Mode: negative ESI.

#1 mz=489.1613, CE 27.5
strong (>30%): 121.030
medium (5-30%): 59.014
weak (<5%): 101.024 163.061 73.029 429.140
Composition C21H29O13-; not identified further. Likely class: Organooxygen compounds.
Peak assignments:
  121.030 = C7H5O2-
  101.024 = C4H5O3-
  59.014 = C2H3O2-

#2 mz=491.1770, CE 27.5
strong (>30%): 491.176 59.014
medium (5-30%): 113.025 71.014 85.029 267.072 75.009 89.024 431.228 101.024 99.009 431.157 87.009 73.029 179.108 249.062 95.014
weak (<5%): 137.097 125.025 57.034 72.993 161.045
Composition C21H31O13-; not identified further.
Peak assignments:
  491.176 = C21H31O13- precursor
  431.157 = C19H27O11- (C2H4O2 lost)
  267.072 = C9H15O9-
  249.062 = C9H13O8-
  179.108 = C11H15O2-
  161.045 = C6H9O5-
  137.097 = C9H13O-
  125.025 = C6H5O3-
  113.025 = C5H5O3-
  101.024 = C4H5O3-
  99.009 = C4H3O3-
  95.014 = C5H3O2-
  89.024 = C3H5O3-
  87.009 = C3H3O3-
  85.029 = C4H5O2-
  75.009 = C2H3O3-
  73.029 = C3H5O2-
  72.993 = C2HO3-
  71.014 = C3H3O2-
  59.014 = C2H3O2-
  57.034 = C3H5O-

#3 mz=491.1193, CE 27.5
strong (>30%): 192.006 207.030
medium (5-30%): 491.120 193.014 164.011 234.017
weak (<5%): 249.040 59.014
Ion C23H23O12-, likely [M-H]- of C23H24O12; structure open.
Peak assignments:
  491.120 = C23H23O12- precursor
  207.030 = C10H7O5-
  193.014 = C9H5O5-
Ranked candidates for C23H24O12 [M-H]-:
  COc1ccc(C(=O)OCC2OC3c4c(cc(O)c(OC)c4O)C(=O)OC3C(O)C2O)cc1OC: 0.42
  COc1cc(OC)cc(C(=O)OCC2OC3c4c(cc(O)c(OC)c4O)C(=O)OC3C(O)C2O)c1: 0.22
  COc1cc2c(c(OC)c1OC)C1OC(COC(=O)c3ccc(O)c(O)c3)C(O)C(O)C1OC2=O: 0.03
  something else: 0.33

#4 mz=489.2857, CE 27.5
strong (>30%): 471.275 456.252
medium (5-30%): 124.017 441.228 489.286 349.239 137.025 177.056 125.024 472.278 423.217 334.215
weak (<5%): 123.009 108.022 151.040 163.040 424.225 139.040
Ion C28H41O7-, likely [M-H]- of C28H42O7; structure open.
Peak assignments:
  489.286 = C28H41O7- precursor
  471.275 = C28H39O6- (H2O lost)
  456.252 = C27H36O6-•
  441.228 = C26H33O6- (C2H8O lost)
  423.217 = C26H31O5- (C2H10O2 lost)
  349.239 = C21H33O4-
  177.056 = C10H9O3-
  151.040 = C8H7O3-
  137.025 = C7H5O3-
  125.024 = C6H5O3-
  124.017 = C6H4O3-•

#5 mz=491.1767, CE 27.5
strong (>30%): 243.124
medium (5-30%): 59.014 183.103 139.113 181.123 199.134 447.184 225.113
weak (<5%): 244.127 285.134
Ion C21H31O13-, likely [M-H]- of C21H32O13; structure open.
Peak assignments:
  243.124 = C12H19O5-
  225.113 = C12H17O4-
  199.134 = C11H19O3-
  183.103 = C10H15O3-
  181.123 = C11H17O2-
  139.113 = C9H15O-
  59.014 = C2H3O2-

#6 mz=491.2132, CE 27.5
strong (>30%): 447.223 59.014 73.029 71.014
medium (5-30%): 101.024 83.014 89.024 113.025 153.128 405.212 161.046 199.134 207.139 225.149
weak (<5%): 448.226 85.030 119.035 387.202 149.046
Composition C22H35O12-; not identified further. Likely class: Prenol lipids.
Peak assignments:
  447.223 = C21H35O10- (CO2 lost)
  387.202 = C19H31O8-
  225.149 = C13H21O3-
  207.139 = C13H19O2-
  199.134 = C11H19O3-
  161.046 = C6H9O5-
  153.128 = C10H17O-
  119.035 = C4H7O4-
  113.025 = C5H5O3-
  101.024 = C4H5O3-
  89.024 = C3H5O3-
  85.030 = C4H5O2-
  83.014 = C4H3O2-
  73.029 = C3H5O2-
  71.014 = C3H3O2-
  59.014 = C2H3O2-

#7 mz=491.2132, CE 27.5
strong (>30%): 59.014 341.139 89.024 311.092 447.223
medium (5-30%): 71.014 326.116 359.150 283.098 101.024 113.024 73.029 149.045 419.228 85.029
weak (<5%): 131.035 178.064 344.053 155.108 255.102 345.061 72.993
Composition C22H35O12-; not identified further.
Peak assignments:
  447.223 = C21H35O10- (CO2 lost)
  419.228 = C20H35O9- (C2O3 lost)
  359.150 = C20H23O6-
  341.139 = C20H21O5-
  326.116 = C19H18O5-•
  149.045 = C5H9O5-
  131.035 = C5H7O4-
  113.024 = C5H5O3-
  101.024 = C4H5O3-
  89.024 = C3H5O3-
  85.029 = C4H5O2-
  73.029 = C3H5O2-
  71.014 = C3H3O2-
  59.014 = C2H3O2-

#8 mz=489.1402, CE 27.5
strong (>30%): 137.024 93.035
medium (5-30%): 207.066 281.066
Ion C24H25O11-, likely [M-H]- of C24H26O11; structure open.
Peak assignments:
  281.066 = C13H13O7-
  207.066 = C11H11O4-
  137.024 = C7H5O3-
  93.035 = C6H5O-

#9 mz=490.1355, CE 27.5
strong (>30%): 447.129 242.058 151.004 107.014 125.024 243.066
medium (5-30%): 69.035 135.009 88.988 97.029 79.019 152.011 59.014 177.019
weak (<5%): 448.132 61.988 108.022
Ion C23H24NO11-; neutral C23H25NO11, RDBE 12; structure open.
Peak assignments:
  447.129 = C22H23O10- (HNCO lost)
  243.066 = C14H11O4-
  242.058 = C14H10O4-•
  177.019 = C9H5O4-
  152.011 = C7H4O4-•
  125.024 = C6H5O3-
  97.029 = C5H5O2-
  88.988 = C2HO4-
  79.019 = C5H3O-
  69.035 = C4H5O-
  59.014 = C2H3O2-

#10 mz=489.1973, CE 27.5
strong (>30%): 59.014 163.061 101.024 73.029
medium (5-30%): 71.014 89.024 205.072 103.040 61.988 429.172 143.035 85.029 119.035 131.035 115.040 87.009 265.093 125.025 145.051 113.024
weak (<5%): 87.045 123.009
Composition C22H33O12-; not identified further. Likely class: Organooxygen compounds.
Peak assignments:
  265.093 = C10H17O8-
  205.072 = C8H13O6-
  163.061 = C6H11O5-
  145.051 = C6H9O4-
  143.035 = C6H7O4-
  131.035 = C5H7O4-
  125.025 = C6H5O3-
  119.035 = C4H7O4-
  115.040 = C5H7O3-
  113.024 = C5H5O3-
  103.040 = C4H7O3-
  101.024 = C4H5O3-
  89.024 = C3H5O3-
  87.045 = C4H7O2-
  87.009 = C3H3O3-
  85.029 = C4H5O2-
  73.029 = C3H5O2-
  71.014 = C3H3O2-
  59.014 = C2H3O2-

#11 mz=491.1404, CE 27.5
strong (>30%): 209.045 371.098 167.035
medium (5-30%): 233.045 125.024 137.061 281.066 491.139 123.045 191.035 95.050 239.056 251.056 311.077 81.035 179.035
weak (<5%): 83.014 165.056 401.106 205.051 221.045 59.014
Composition C20H27O14-; not identified further. Likely class: Organooxygen compounds.
Peak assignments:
  491.139 = C20H27O14- precursor
  371.098 = C16H19O10-
  311.077 = C14H15O8-
  281.066 = C13H13O7-
  251.056 = C12H11O6-
  239.056 = C11H11O6-
  233.045 = C12H9O5-
  209.045 = C10H9O5-
  205.051 = C11H9O4-
  191.035 = C10H7O4-
  179.035 = C9H7O4-
  167.035 = C8H7O4-
  165.056 = C9H9O3-
  137.061 = C8H9O2-
  125.024 = C6H5O3-
  123.045 = C7H7O2-
  95.050 = C6H7O-
  83.014 = C4H3O2-
  81.035 = C5H5O-

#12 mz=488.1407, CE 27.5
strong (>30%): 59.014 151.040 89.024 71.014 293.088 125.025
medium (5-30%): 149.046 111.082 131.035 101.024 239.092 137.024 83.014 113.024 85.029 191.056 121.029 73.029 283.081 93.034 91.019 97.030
Composition C20H26NO13-; not identified further.
Peak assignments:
  293.088 = C11H17O9-
  239.092 = C12H15O5-
  191.056 = C7H11O6-
  151.040 = C8H7O3-
  149.046 = C5H9O5-
  137.024 = C7H5O3-
  131.035 = C5H7O4-
  125.025 = C6H5O3-
  121.029 = C7H5O2-
  113.024 = C5H5O3-
  111.082 = C7H11O-
  101.024 = C4H5O3-
  97.030 = C5H5O2-
  93.034 = C6H5O-
  89.024 = C3H5O3-
  85.029 = C4H5O2-
  83.014 = C4H3O2-
  73.029 = C3H5O2-
  71.014 = C3H3O2-
  59.014 = C2H3O2-

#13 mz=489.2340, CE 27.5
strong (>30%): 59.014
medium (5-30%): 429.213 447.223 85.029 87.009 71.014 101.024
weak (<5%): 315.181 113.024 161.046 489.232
Composition C23H37O11-; not identified further.
Peak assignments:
  489.232 = C23H37O11- precursor
  447.223 = C21H35O10- (C2H2O lost)
  429.213 = C21H33O9- (C2H4O2 lost)
  315.181 = C16H27O6-
  113.024 = C5H5O3-
  101.024 = C4H5O3-
  87.009 = C3H3O3-
  85.029 = C4H5O2-
  71.014 = C3H3O2-
  59.014 = C2H3O2-

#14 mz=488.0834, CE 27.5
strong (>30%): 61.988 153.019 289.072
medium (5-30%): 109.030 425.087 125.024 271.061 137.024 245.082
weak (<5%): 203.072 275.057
The ion is best explained as C22H18NO12-.
Peak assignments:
  289.072 = C15H13O6-
  271.061 = C15H11O5-
  245.082 = C14H13O4-
  153.019 = C7H5O4-
  137.024 = C7H5O3-
  125.024 = C6H5O3-
  109.030 = C6H5O2-

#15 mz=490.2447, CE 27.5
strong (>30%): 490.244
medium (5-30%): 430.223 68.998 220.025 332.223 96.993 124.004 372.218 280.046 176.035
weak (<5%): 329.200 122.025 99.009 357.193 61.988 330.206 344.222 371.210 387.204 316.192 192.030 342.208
Composition C26H36NO8-; not identified further.
Peak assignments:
  490.244 = C26H36NO8- precursor
  430.223 = C24H32NO6- (C2H4O2 lost)
  387.204 = C22H29NO5-•
  372.218 = C22H30NO4-
  371.210 = C22H29NO4-•
  344.222 = C21H30NO3-
  342.208 = C21H28NO3-
  332.223 = C20H30NO3-
  329.200 = C20H27NO3-•
  316.192 = C19H26NO3-
  280.046 = C12H10NO7-
  220.025 = C10H6NO5-
  192.030 = C9H6NO4-
  176.035 = C9H6NO3-
  122.025 = C6H4NO2-
  99.009 = C4H3O3-
  96.993 = C4HO3-
  68.998 = C3HO2-

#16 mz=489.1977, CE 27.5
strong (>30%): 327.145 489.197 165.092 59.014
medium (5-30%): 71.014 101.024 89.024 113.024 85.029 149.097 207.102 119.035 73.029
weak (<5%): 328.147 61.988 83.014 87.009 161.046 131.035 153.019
Composition C22H33O12-; not identified further.
Peak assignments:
  489.197 = C22H33O12- precursor
  327.145 = C16H23O7-
  207.102 = C12H15O3-
  165.092 = C10H13O2-
  149.097 = C10H13O-
  119.035 = C4H7O4-
  113.024 = C5H5O3-
  101.024 = C4H5O3-
  89.024 = C3H5O3-
  85.029 = C4H5O2-
  83.014 = C4H3O2-
  73.029 = C3H5O2-
  71.014 = C3H3O2-
  59.014 = C2H3O2-

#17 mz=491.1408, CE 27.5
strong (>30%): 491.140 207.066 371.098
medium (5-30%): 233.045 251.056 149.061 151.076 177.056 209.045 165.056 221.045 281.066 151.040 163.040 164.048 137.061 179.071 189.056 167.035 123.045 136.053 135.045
Composition C20H27O14-; not identified further.
Peak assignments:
  491.140 = C20H27O14- precursor
  371.098 = C16H19O10-
  281.066 = C13H13O7-
  251.056 = C12H11O6-
  233.045 = C12H9O5-
  221.045 = C11H9O5-
  209.045 = C10H9O5-
  207.066 = C11H11O4-
  189.056 = C11H9O3-
  179.071 = C10H11O3-
  177.056 = C10H9O3-
  167.035 = C8H7O4-
  165.056 = C9H9O3-
  164.048 = C9H8O3-•
  163.040 = C9H7O3-
  151.076 = C9H11O2-
  151.040 = C8H7O3-
  149.061 = C9H9O2-
  137.061 = C8H9O2-
  136.053 = C8H8O2-•
  135.045 = C8H7O2-
  123.045 = C7H7O2-

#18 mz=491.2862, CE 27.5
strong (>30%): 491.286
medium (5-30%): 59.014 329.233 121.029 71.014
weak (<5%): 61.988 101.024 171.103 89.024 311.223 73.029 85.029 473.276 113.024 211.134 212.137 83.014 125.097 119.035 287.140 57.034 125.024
Composition C24H43O10-; not identified further. Likely class: Fatty Acyls.
Peak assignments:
  491.286 = C24H43O10- precursor
  473.276 = C24H41O9- (H2O lost)
  329.233 = C18H33O5-
  311.223 = C18H31O4-
  211.134 = C12H19O3-
  171.103 = C9H15O3-
  125.097 = C8H13O-
  125.024 = C6H5O3-
  121.029 = C7H5O2-
  119.035 = C4H7O4-
  113.024 = C5H5O3-
  101.024 = C4H5O3-
  89.024 = C3H5O3-
  85.029 = C4H5O2-
  83.014 = C4H3O2-
  73.029 = C3H5O2-
  71.014 = C3H3O2-
  59.014 = C2H3O2-
  57.034 = C3H5O-

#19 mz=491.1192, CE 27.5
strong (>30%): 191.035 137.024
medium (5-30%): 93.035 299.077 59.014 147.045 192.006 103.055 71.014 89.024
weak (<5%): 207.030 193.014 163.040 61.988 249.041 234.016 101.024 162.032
Ion C23H23O12-, likely [M-H]- of C23H24O12; structure open.
Peak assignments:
  299.077 = C13H15O8-
  207.030 = C10H7O5-
  193.014 = C9H5O5-
  191.035 = C10H7O4-
  163.040 = C9H7O3-
  147.045 = C9H7O2-
  137.024 = C7H5O3-
  103.055 = C8H7-
  93.035 = C6H5O-
  89.024 = C3H5O3-
  71.014 = C3H3O2-
  59.014 = C2H3O2-

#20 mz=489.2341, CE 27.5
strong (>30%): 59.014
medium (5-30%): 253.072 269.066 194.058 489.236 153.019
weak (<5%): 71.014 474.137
Composition C23H37O11-; not identified further.
Peak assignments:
  489.236 = C23H37O11- precursor
  269.066 = C12H13O7-
  253.072 = C12H13O6-
  153.019 = C7H5O4-
  71.014 = C3H3O2-
  59.014 = C2H3O2-

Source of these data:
Species named by the depositors: Ardisia japonica
Acquired on: Q Exactive
Study: Reference metabolome of Ardisia japonica, several tissues, redundant spectra removed
